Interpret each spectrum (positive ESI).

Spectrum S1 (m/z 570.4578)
85.100 (179), 87.043 (83, C4H7O2+), 89.059 (900, C4H9O2+), 99.116 (139, C7H15+), 113.133 (88), 117.092 (93), 127.148 (104, C9H19+), 133.086 (999, C6H13O3+), 177.113 (551), 178.113 (60), 183.210 (214, C13H27+), 221.138 (146, C10H21O5+), 227.238 (76), 265.165 (108), 271.263 (195, C17H35O2+), 283.174 (109), 315.292 (118), 371.227 (461, C16H35O9+), 372.231 (108), 553.432 (706), 554.435 (160), 570.460 (295, precursor)
ID: C29H64NO9+; most likely C29H60O9 as [M+NH4]+. No structure assigned. Likely class: Organooxygen compounds. Eluted at 6.2 min.
Candidates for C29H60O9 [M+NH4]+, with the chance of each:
  CCCCCCCCCCCCCOCCOCCOCCOCCOCCOCCOCCOCCO (0.33)
  CC(C)CCCCCCCCCCOCCOCCOCCOCCOCCOCCOCCOCCO (0.07)
  something else (0.60)

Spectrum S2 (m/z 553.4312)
85.101 (216, C6H13+), 89.059 (999, C4H9O2+), 90.063 (52), 97.102 (72, C7H13+), 99.116 (94, C7H15+), 113.132 (125, C8H17+), 117.092 (80), 127.147 (49, C9H19+), 133.086 (974, C6H13O3+), 134.089 (67), 141.163 (75, C10H21+), 177.112 (375, C8H17O4+), 180.989 (64), 183.211 (206), 221.138 (110, C10H21O5+), 227.235 (45), 271.264 (60), 283.177 (40), 340.221 (65), 371.227 (125, C16H35O9+), 372.232 (49)
ID: C29H61O9+; most likely C29H60O9 as [M+H]+. No structure assigned. Likely class: Organooxygen compounds. Eluted at 6.2 min.
Candidates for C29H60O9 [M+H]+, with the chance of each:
  CCCCCCCCCCCCCOCCOCCOCCOCCOCCOCCOCCOCCO (0.36)
  CC(C)CCCCCCCCCCOCCOCCOCCOCCOCCOCCOCCOCCO (0.05)
  something else (0.59)

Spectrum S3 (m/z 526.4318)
85.102 (174, C6H13+), 89.060 (964), 99.117 (103, C7H15+), 111.117 (76, C8H15+), 113.132 (72, C8H17+), 117.090 (96, C6H13O2+), 127.148 (112, C9H19+), 133.086 (999), 134.089 (65), 177.112 (682), 178.117 (54), 183.210 (103, C13H27+), 221.138 (156), 239.149 (95, C10H23O6+), 271.266 (157), 283.174 (154, C12H27O7+), 315.295 (53), 327.202 (554, C14H31O8+), 465.379 (80, C25H53O7+ (loss of C2H7NO)), 509.407 (714), 510.414 (182), 526.432 (164, precursor)
ID: C27H60NO8+; most likely C27H56O8 as [M+NH4]+. No structure assigned. Likely class: Organooxygen compounds. Eluted at 6.2 min.
Candidates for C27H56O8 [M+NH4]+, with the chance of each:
  CCCCCCCCCCCCCOCCOCCOCCOCCOCCOCCOCCO (0.23)
  CC(C)CCCCCCCCCCOCCOCCOCCOCCOCCOCCOCCO (0.15)
  something else (0.62)

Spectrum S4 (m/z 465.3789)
85.101 (211, C6H13+), 89.059 (999), 90.062 (40), 99.116 (83, C7H15+), 127.148 (96, C9H19+), 133.086 (673), 134.089 (59), 141.165 (42), 177.112 (252), 178.115 (49), 183.210 (41, C13H27+), 195.122 (73, C8H19O5+), 239.150 (55), 252.170 (57), 283.178 (171)
ID: C25H53O7+; most likely C25H52O7 as [M+H]+. No structure assigned. Likely class: Organooxygen compounds. Eluted at 6.2 min.
Candidates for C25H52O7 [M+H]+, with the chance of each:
  CCCCCCCCCCCCCOCCOCCOCCOCCOCCOCCO (0.30)
  CC(C)CCCCCCCCCCOCCOCCOCCOCCOCCOCCO (0.05)
  something else (0.65)

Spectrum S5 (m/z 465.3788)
85.101 (242, C6H13+), 89.059 (999), 99.114 (80), 113.134 (44), 127.148 (68, C9H19+), 133.086 (753), 177.113 (159), 183.210 (59, C13H27+), 195.121 (49), 239.149 (41, C10H23O6+), 252.166 (45), 283.177 (291)
ID: C25H53O7+; most likely C25H52O7 as [M+H]+. No structure assigned. Likely class: Organooxygen compounds. Eluted at 6.2 min.
Candidates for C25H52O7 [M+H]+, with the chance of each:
  CCCCCCCCCCCCCOCCOCCOCCOCCOCCOCCO (0.30)
  CC(C)CCCCCCCCCCOCCOCCOCCOCCOCCOCCO (0.05)
  something else (0.65)

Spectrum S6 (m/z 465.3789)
85.101 (270, C6H13+), 89.059 (999), 90.064 (48), 99.117 (50, C7H15+), 111.119 (55), 113.132 (87, C8H17+), 127.148 (76, C9H19+), 133.086 (799), 134.087 (43), 177.113 (317), 183.210 (43, C13H27+), 195.124 (48), 252.167 (80), 283.177 (254)
ID: C25H53O7+; most likely C25H52O7 as [M+H]+. No structure assigned. Likely class: Organooxygen compounds. Eluted at 6.3 min.
Candidates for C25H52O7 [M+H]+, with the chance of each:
  CCCCCCCCCCCCCOCCOCCOCCOCCOCCOCCO (0.30)
  CC(C)CCCCCCCCCCOCCOCCOCCOCCOCCOCCO (0.05)
  something else (0.65)

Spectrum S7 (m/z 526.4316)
85.101 (162, C6H13+), 89.059 (882), 99.117 (135, C7H15+), 113.132 (107, C8H17+), 117.092 (47), 127.149 (91), 133.086 (999), 134.088 (68), 177.113 (470), 178.116 (40), 183.211 (182, C13H27+), 221.138 (57), 227.233 (67), 265.163 (46), 271.263 (75, C17H35O2+), 283.176 (125), 315.292 (78), 327.200 (533, C14H31O8+), 328.209 (54), 509.408 (390), 510.408 (123), 526.430 (104, precursor)
ID: C27H60NO8+; most likely C27H56O8 as [M+NH4]+. No structure assigned. Likely class: Organooxygen compounds. Eluted at 6.3 min.
Candidates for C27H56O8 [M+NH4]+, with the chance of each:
  CCCCCCCCCCCCCOCCOCCOCCOCCOCCOCCOCCO (0.19)
  CCCCCCCCCCCC(C)OCCOCCOCCOCCOCCOCCOCCO (in silico) (0.10)
  something else (0.71)

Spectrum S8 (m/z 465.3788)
85.101 (183, C6H13+), 89.059 (999), 99.117 (88, C7H15+), 113.133 (50, C8H17+), 127.148 (78, C9H19+), 133.086 (714), 177.112 (250), 183.211 (49, C13H27+), 239.151 (45), 283.175 (224, C12H27O7+)
ID: C25H53O7+; most likely C25H52O7 as [M+H]+. No structure assigned. Likely class: Organooxygen compounds. Eluted at 6.3 min.
Candidates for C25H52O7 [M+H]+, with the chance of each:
  CCCCCCCCCCCCCOCCOCCOCCOCCOCCOCCO (0.30)
  CC(C)CCCCCCCCCCOCCOCCOCCOCCOCCOCCO (0.05)
  something else (0.65)

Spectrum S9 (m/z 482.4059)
83.085 (80, C6H11+), 85.101 (143, C6H13+), 89.059 (930), 99.116 (232, C7H15+), 113.132 (229, C8H17+), 131.069 (52, C6H11O3+), 133.086 (999), 134.089 (73), 141.164 (55, C10H21+), 177.113 (439), 183.211 (197), 195.120 (121), 221.141 (153), 239.150 (131), 271.259 (97), 274.180 (54), 283.175 (795, C12H27O7+), 284.178 (70), 421.362 (57), 433.188 (77), 465.384 (491), 466.379 (73)
ID: C25H56NO7+; most likely C25H52O7 as [M+NH4]+. No structure assigned. Likely class: Organooxygen compounds. Eluted at 6.3 min.
Candidates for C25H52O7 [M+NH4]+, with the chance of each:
  CCCCCCCCCCCCCOCCOCCOCCOCCOCCOCCO (0.30)
  CC(C)CCCCCCCCCCOCCOCCOCCOCCOCCOCCO (0.09)
  something else (0.61)

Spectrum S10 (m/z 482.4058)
85.101 (63, C6H13+), 89.060 (999), 99.117 (122, C7H15+), 113.132 (71, C8H17+), 117.092 (61), 127.145 (80), 133.085 (957), 134.090 (47), 177.112 (462), 183.210 (140, C13H27+), 195.124 (95), 221.140 (69), 227.236 (56, C15H31O+), 239.147 (99), 271.263 (68), 283.175 (631, C12H27O7+), 284.178 (149), 421.346 (76), 453.160 (49), 465.377 (401, C25H53O7+ (loss of NH3)), 466.381 (116), 482.411 (48)
ID: C25H56NO7+; most likely C25H52O7 as [M+NH4]+. No structure assigned. Likely class: Organooxygen compounds. Eluted at 6.3 min.
Candidates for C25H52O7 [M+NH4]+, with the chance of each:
  CCCCCCCCCCCCCOCCOCCOCCOCCOCCOCCO (0.30)
  CC(C)CCCCCCCCCCOCCOCCOCCOCCOCCOCCO (0.12)
  something else (0.58)

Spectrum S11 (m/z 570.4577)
85.100 (97, C6H13+), 89.059 (976, C4H9O2+), 99.117 (78, C7H15+), 113.132 (88, C8H17+), 133.085 (999, C6H13O3+), 177.112 (616, C8H17O4+), 178.117 (67), 183.211 (221, C13H27+), 221.137 (187, C10H21O5+), 227.239 (100), 239.154 (65), 265.163 (114), 271.263 (124, C17H35O2+), 283.170 (66), 315.287 (82), 327.202 (112, C14H31O8+), 371.229 (602), 372.232 (110), 553.432 (436), 554.440 (204), 567.389 (96), 570.454 (212, precursor)
ID: C29H64NO9+; most likely C29H60O9 as [M+NH4]+. No structure assigned. Likely class: Organooxygen compounds. Eluted at 6.3 min.
Candidates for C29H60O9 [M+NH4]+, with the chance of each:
  CCCCCCCCCCCCCOCCOCCOCCOCCOCCOCCOCCOCCO (0.33)
  CC(C)CCCCCCCCCCOCCOCCOCCOCCOCCOCCOCCOCCO (0.07)
  something else (0.60)

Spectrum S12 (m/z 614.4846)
85.101 (161, C6H13+), 89.059 (999, C4H9O2+), 90.064 (71), 113.132 (72, C8H17+), 117.091 (56, C6H13O2+), 127.147 (156), 133.086 (946, C6H13O3+), 141.163 (52, C10H21+), 177.113 (584, C11H15NO+•), 183.210 (199, C13H27+), 221.135 (178), 239.151 (51), 271.266 (162), 309.194 (60), 315.287 (198), 371.228 (87, C16H35O9+), 415.252 (316, C18H39O10+), 553.432 (104), 597.454 (417), 598.461 (129), 611.482 (56), 614.485 (339, precursor)
ID: Ion formula C31H68NO10+; adduct and structure open. Likely class: Organooxygen compounds. Eluted at 6.3 min.

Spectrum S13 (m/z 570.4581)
85.100 (169, C6H13+), 89.060 (999, C4H9O2+), 113.132 (115, C8H17+), 127.148 (99, C9H19+), 133.086 (927, C6H13O3+), 134.090 (78), 141.166 (68), 177.112 (699, C8H17O4+), 183.209 (182), 221.139 (159, C10H21O5+), 265.167 (98), 271.260 (102), 283.174 (66, C12H27O7+), 315.287 (156), 327.203 (91), 371.229 (459), 372.227 (72), 553.431 (534, C29H61O9+ (loss of NH3)), 554.437 (268), 555.444 (61), 567.385 (72), 570.457 (227, precursor)
ID: C29H64NO9+; most likely C29H60O9 as [M+NH4]+. No structure assigned. Likely class: Organooxygen compounds. Eluted at 6.3 min.
Candidates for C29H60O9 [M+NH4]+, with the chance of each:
  CCCCCCCCCCCCCOCCOCCOCCOCCOCCOCCOCCOCCO (0.33)
  CC(C)CCCCCCCCCCOCCOCCOCCOCCOCCOCCOCCOCCO (0.07)
  something else (0.60)

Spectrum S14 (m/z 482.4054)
85.101 (169, C6H13+), 89.060 (999), 90.063 (79), 97.103 (49), 99.116 (158, C7H15+), 113.132 (83, C8H17+), 133.086 (889), 134.090 (68), 141.163 (69, C10H21+), 177.110 (410), 178.117 (55), 183.208 (70), 195.124 (80), 239.148 (112, C10H23O6+), 277.215 (65), 283.175 (871, C12H27O7+), 284.177 (72), 315.290 (51), 453.167 (56), 465.379 (315), 466.380 (67), 482.405 (50, precursor)
ID: C25H56NO7+; most likely C25H52O7 as [M+NH4]+. No structure assigned. Likely class: Organooxygen compounds. Eluted at 6.3 min.
Candidates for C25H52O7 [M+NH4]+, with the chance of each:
  CCCCCCCCCCCCCOCCOCCOCCOCCOCCOCCO (0.30)
  CC(C)CCCCCCCCCCOCCOCCOCCOCCOCCOCCO (0.12)
  something else (0.58)

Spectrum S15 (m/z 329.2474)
91.055 (130, C7H7+), 93.069 (195, C7H9+), 95.085 (214, C7H11+), 105.069 (182, C8H9+), 107.086 (124, C8H11+), 109.101 (250, C8H13+), 117.069 (174, C9H9+), 119.085 (242, C9H11+), 121.100 (218, C9H13+), 131.086 (129, C10H11+), 133.104 (163), 145.100 (222, C11H13+), 149.060 (446, C9H9O2+), 159.119 (123), 161.132 (175, C12H17+), 187.145 (115), 189.167 (111), 263.202 (127), 311.237 (155), 313.269 (195), 327.273 (155), 329.245 (999, precursor)
ID: Ion formula C22H33O2+; adduct and structure open. Eluted at 6.7 min.

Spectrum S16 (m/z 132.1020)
86.096 (999, C5H12N+ (loss of CH2O2)), 88.004 (257), 89.003 (78), 93.001 (86), 93.998 (65), 98.004 (59), 99.947 (69), 108.910 (47), 115.963 (225), 120.917 (80), 126.965 (69), 132.101 (266, precursor)
ID: C6H14NO2+; most likely C6H13NO2 as [M+H]+. No structure assigned. Likely class: Carboxylic acids and derivatives. Eluted at 6.7 min.
Candidates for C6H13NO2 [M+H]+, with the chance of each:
  Leucine, CC(C)CC(N)C(=O)O (0.13)
  Isoleucine, CCC(C)C(N)C(=O)O (0.06)
  Norleucine, CCCCC(N)C(=O)O (0.04)
  something else (0.77)

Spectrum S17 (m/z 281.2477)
81.069 (398, C6H9+), 83.085 (910, C6H11+), 95.086 (496, C7H11+), 97.101 (999, C7H13+), 107.085 (253, C8H11+), 109.101 (408, C8H13+), 111.116 (738, C8H15+), 121.101 (240, C9H13+), 123.116 (366, C9H15+), 125.132 (310, C9H17+), 133.100 (304, C10H13+), 135.116 (246, C10H15+), 147.117 (325, C11H15+), 149.133 (293, C11H17+), 151.112 (349, C10H15O+), 153.127 (223, C10H17O+), 161.134 (253), 167.141 (212), 175.148 (271), 193.158 (210, C13H21O+ (loss of C5H12O)), 245.227 (695, C18H29+ (loss of 2 H2O)), 263.236 (632, C18H31O+ (loss of H2O))
ID: Ion formula C18H33O2+; adduct and structure open. Likely class: Fatty Acyls. Eluted at 6.9 min.

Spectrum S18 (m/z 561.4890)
81.070 (585, C6H9+), 83.085 (999, C6H11+), 95.085 (674, C7H11+), 97.100 (639, C7H13+), 107.085 (318, C8H11+), 109.102 (450), 111.116 (751, C8H15+), 119.086 (303, C9H11+), 121.101 (261, C9H13+), 123.117 (376, C9H15+), 125.131 (244), 133.101 (272, C10H13+), 135.116 (298, C10H15+), 149.131 (297, C11H17+), 161.133 (254, C12H17+), 175.148 (314, C13H19+), 179.144 (371), 181.158 (227, C12H21O+), 245.226 (959, C18H29+), 263.237 (930, C18H31O+), 264.241 (313), 561.485 (719, precursor)
ID: Ion formula C36H65O4+; adduct and structure open. Likely class: Fatty Acyls. Eluted at 6.9 min.

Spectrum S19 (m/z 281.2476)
81.069 (687, C6H9+), 83.085 (994, C6H11+), 93.069 (375, C7H9+), 95.085 (574, C7H11+), 97.100 (999, C7H13+), 105.069 (294, C8H9+), 107.085 (369, C8H11+), 109.101 (535, C8H13+), 111.117 (652, C8H15+), 119.086 (260, C9H11+), 121.102 (221, C9H13+), 133.100 (368, C10H13+), 135.118 (200), 147.116 (264, C11H15+), 149.133 (310, C11H17+), 161.132 (238), 163.148 (210, C12H19+), 175.147 (245), 179.143 (303, C12H19O+), 189.163 (199), 245.226 (674, C18H29+ (loss of 2 H2O)), 263.235 (620)
ID: Ion formula C18H33O2+; adduct and structure open. Likely class: Fatty Acyls. Eluted at 6.9 min.

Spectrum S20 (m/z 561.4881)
81.070 (728, C6H9+), 83.085 (806, C6H11+), 93.069 (194, C7H9+), 95.085 (350, C7H11+), 97.101 (971, C7H13+), 109.101 (394, C8H13+), 111.116 (662, C8H15+), 121.100 (261, C9H13+), 123.116 (295, C9H15+), 133.102 (337), 135.118 (229), 147.116 (482, C11H15+), 149.132 (255, C11H17+), 161.132 (237, C12H17+), 163.149 (247), 165.127 (275, C11H17O+), 175.148 (314, C13H19+), 207.175 (222, C14H23O+), 245.228 (808), 263.237 (999, C18H31O+), 543.487 (201), 561.485 (919, precursor)
ID: Ion formula C36H65O4+; adduct and structure open. Likely class: Fatty Acyls. Eluted at 6.9 min.

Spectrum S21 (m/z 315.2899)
79.053 (153, C6H7+), 81.069 (208, C6H9+), 83.085 (303, C6H11+), 93.069 (179, C7H9+), 95.086 (281, C7H11+), 97.064 (177, C6H9O+), 97.100 (273), 105.033 (147), 107.085 (184, C8H11+), 109.101 (178, C8H13+), 111.116 (116, C8H15+), 121.101 (169, C9H13+), 135.117 (366, C10H15+), 149.059 (530), 149.132 (189, C11H17+), 153.127 (108, C10H17O+), 167.143 (124, C11H19O+), 247.241 (999, C18H31+ (loss of CH8O3)), 248.244 (208), 265.252 (536, C18H33O+ (loss of CH6O2)), 266.259 (145), 297.280 (215)
ID: C19H39O3+; most likely C19H38O3 as [M+H]+. No structure assigned. Likely class: Fatty Acyls. Eluted at 6.9 min.
Candidates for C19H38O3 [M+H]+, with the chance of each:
  methyl 8-hydroxyoctadecanoate, CCCCCCCCCCC(O)CCCCCCC(=O)OC (0.06)
  methyl (9R)-9-hydroxyoctadecanoate, CCCCCCCCCC(O)CCCCCCCC(=O)OC (0.04)
  methyl 13-hydroxyoctadecanoate, CCCCCC(O)CCCCCCCCCCCC(=O)OC (0.03)
  Octadecanoic acid, 7-hydroxy-, methyl ester, CCCCCCCCCCCC(O)CCCCCC(=O)OC (0.03)
  something else (0.84)

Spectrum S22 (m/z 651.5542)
337.107 (240), 337.273 (999, C21H37O3+), 338.106 (61), 338.276 (216)
ID: Ion formula C38H76NaO6+; adduct and structure open. This ion alone may not settle the call. Eluted at 7.0 min.

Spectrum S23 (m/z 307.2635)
79.053 (100, C6H7+), 81.071 (134, C6H9+), 95.085 (999, C7H11+), 107.085 (182, C8H11+), 110.102 (102), 117.070 (137, C9H9+), 121.093 (111), 125.085 (114), 133.102 (111, C10H13+), 137.132 (262, C10H17+), 162.996 (102), 165.130 (100), 165.168 (100), 182.149 (100), 191.146 (102), 195.139 (117), 201.170 (128), 209.152 (199), 272.886 (117), 289.260 (111), 305.214 (100), 307.264 (717, precursor)
ID: Ion formula C20H35O2+; adduct and structure open. Eluted at 7.1 min.

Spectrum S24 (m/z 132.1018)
79.996 (90), 85.087 (81), 86.097 (999, C5H12N+ (loss of CH2O2)), 89.911 (71), 98.005 (113), 115.964 (67), 116.971 (63), 132.105 (140)
ID: C6H14NO2+; most likely C6H13NO2 as [M+H]+. No structure assigned. Likely class: Carboxylic acids and derivatives. Eluted at 7.1 min.
Candidates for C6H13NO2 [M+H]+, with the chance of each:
  Isoleucine, CCC(C)C(N)C(=O)O (0.16)
  Leucine, CC(C)CC(N)C(=O)O (0.05)
  something else (0.79)

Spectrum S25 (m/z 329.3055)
81.069 (321, C6H9+), 83.085 (450, C6H11+), 85.101 (132, C6H13+), 93.069 (190, C7H9+), 95.085 (310, C7H11+), 97.064 (144, C6H9O+), 97.101 (401, C7H13+), 107.085 (231, C8H11+), 109.101 (219, C8H13+), 111.117 (317, C8H15+), 121.101 (427, C9H13+), 123.116 (155, C9H15+), 125.132 (116, C9H17+), 135.116 (391, C10H15+), 139.111 (137, C9H15O+), 149.133 (319, C11H17+), 163.148 (183, C12H19+), 247.242 (999, C18H31+ (loss of C2H10O3)), 248.245 (206), 265.253 (923), 266.257 (175), 311.295 (508)
ID: C20H41O3+; most likely C20H40O3 as [M+H]+. No structure assigned. Likely class: Fatty Acyls. Eluted at 7.3 min.
Candidates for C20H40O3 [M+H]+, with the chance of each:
  ethyl 12-hydroxyoctadecanoate, CCCCCCC(O)CCCCCCCCCCC(=O)OCC (0.09)
  ethyl 10-hydroxyoctadecanoate, CCCCCCCCC(O)CCCCCCCCC(=O)OCC (0.07)
  ethyl 9-hydroxyoctadecanoate, CCCCCCCCCC(O)CCCCCCCC(=O)OCC (0.06)
  something else (0.78)

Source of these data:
Species: Homo sapiens
Instrument: maXis
Study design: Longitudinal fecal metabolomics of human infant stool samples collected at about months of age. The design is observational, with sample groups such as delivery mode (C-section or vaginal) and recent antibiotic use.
Clinical group: vaginal birth
Extract: 90% EtOH
Material: stool
Treatment: antibiotic use within <1 month
Project: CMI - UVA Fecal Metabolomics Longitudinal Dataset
